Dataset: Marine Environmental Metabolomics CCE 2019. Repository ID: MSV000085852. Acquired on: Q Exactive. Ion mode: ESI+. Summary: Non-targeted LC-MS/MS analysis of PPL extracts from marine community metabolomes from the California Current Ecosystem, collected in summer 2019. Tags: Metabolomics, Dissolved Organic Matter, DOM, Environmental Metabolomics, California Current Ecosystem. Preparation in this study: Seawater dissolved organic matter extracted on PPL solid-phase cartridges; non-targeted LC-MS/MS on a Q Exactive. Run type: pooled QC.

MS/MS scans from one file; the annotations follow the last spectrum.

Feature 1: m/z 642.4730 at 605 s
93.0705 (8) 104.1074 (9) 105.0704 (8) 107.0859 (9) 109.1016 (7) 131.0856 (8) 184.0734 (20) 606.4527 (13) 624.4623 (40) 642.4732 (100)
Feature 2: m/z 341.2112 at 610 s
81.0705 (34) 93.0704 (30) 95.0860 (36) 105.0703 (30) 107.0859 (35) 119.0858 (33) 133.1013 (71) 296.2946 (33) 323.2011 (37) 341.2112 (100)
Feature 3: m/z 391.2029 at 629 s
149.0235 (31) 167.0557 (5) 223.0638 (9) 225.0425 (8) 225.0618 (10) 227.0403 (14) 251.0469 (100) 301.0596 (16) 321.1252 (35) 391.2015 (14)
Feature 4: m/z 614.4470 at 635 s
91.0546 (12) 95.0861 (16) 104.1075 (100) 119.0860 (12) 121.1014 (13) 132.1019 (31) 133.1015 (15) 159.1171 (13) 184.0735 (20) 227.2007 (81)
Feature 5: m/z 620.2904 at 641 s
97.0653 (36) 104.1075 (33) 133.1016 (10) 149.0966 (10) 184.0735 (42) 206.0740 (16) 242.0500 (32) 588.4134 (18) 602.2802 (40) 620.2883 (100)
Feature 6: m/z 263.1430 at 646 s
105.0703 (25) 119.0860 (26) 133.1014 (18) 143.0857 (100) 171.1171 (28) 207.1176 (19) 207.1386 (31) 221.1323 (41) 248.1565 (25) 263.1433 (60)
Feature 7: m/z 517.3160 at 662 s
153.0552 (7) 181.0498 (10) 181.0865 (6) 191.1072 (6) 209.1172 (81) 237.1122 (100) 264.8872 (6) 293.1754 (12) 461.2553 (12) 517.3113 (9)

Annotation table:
1 (642.4730): Precursor ion composition C39H64NO6+; no structure assigned.
Assigned peaks: 642.4732 = C39H64NO6+ (precursor) | 624.4623 = C39H62NO5+ | 606.4527 = C39H60NO4+ | 184.0734 = C9H12O4+• | 131.0856 = C10H11+ | 109.1016 = C8H13+ | 107.0859 = C8H11+ | 105.0704 = C8H9+ | 104.1074 = C5H14NO+ | 93.0705 = C7H9+
2 (341.2112): Ion formula C22H29O3+; adduct and structure open.
Assigned peaks: 341.2112 = C22H29O3+ (precursor) | 323.2011 = C22H27O2+ | 119.0858 = C9H11+ | 107.0859 = C8H11+ | 105.0703 = C8H9+ | 95.0860 = C7H11+ | 93.0704 = C7H9+ | 81.0705 = C6H9+
3 (391.2029): Likely formula C22H31O4P ([M+H]+, ion C22H32O4P+). Likely class: Organic phosphoric acids and derivatives.
Assigned peaks: 391.2015 = C22H32O4P+ (precursor) | 321.1252 = C17H22O4P+ | 251.0469 = C12H12O4P+
4 (614.4470): Ion formula C30H64NO11+; adduct and structure open.
Assigned peaks: 227.2007 = C14H27O2+ | 184.0735 = C9H12O4+• | 159.1171 = C12H15+ | 121.1014 = C9H13+ | 119.0860 = C9H11+ | 95.0861 = C7H11+ | 91.0546 = C7H7+
5 (620.2904): Level 4: C32H47NO7P2 | [M+H]+.
Assigned peaks: 620.2883 = C32H48NO7P2+ (precursor) | 602.2802 = C32H46NO6P2+ | 184.0735 = C5H15NO4P+ | 149.0966 = C10H13O+ | 104.1075 = C5H14NO+ | 97.0653 = C6H9O+
6 (263.1430): Ion formula C19H19O+; adduct and structure open.
Assigned peaks: 263.1433 = C19H19O+ (precursor) | 221.1323 = C17H17+ | 207.1176 = C16H15+ | 171.1171 = C13H15+ | 143.0857 = C11H11+ | 119.0860 = C9H11+ | 105.0703 = C8H9+
7 (517.3160): Ion formula C30H45O7+; adduct and structure open.
Assigned peaks: 461.2553 = C26H37O7+ | 293.1754 = C17H25O4+ | 237.1122 = C13H17O4+ | 209.1172 = C12H17O3+ | 191.1072 = C12H15O2+ | 181.0865 = C10H13O3+ | 181.0498 = C9H9O4+ | 153.0552 = C8H9O3+
